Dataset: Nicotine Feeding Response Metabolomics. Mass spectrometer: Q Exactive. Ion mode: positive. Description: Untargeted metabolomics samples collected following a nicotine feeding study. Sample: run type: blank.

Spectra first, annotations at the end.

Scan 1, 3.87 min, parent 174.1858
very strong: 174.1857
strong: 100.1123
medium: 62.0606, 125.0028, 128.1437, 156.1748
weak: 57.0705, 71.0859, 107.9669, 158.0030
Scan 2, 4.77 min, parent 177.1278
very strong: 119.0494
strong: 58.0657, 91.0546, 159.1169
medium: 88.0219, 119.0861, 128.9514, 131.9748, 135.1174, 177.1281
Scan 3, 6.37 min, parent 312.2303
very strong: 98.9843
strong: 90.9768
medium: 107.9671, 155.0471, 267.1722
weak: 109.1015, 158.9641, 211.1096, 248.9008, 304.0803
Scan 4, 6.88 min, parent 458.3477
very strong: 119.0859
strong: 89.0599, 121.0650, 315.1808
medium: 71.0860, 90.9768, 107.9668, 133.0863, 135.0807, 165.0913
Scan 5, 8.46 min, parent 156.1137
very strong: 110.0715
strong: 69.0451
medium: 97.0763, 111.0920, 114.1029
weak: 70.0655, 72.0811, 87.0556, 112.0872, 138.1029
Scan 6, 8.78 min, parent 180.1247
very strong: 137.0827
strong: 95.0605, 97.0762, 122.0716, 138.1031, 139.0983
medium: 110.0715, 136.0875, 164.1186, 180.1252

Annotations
1 (174.1858): Peaks explained: 128.1437 C8H18N+, 100.1123 C6H14N+. C10H24NO+; most likely C10H23NO as [M+H]+. No structure assigned. Class: Organonitrogen compounds. Estimated probability 0.96.
Candidates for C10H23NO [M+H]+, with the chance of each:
  2-(dibutylamino)ethanol, CCCCN(CCO)CCCC: 38%
  not listed: 62%
2 (177.1278): Composition C12H17O+; not identified further. Estimated probability 0.98.
3 (312.2303): Composition C16H35KNO2+; not identified further. This ion alone may not settle the call. Estimated probability 0.97.
4 (458.3477): C25H48NO6+; most likely C25H44O6 as [M+NH4]+. No structure assigned. Estimated probability 0.91.
Candidates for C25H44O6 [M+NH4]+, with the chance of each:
  CCCCCCC(C)(C)c1ccc(OCCOCCOCCOCCOCCO)cc1: 18%
  CCCCCCCCCc1ccc(OCCOCCOCCOCCOCCO)cc1: 12%
  not listed: 70%
5 (156.1137): C7H14N3O+; most likely C7H13N3O as [M+H]+. No structure assigned.
6 (180.1247): Ion formula probably C8H14N5+.
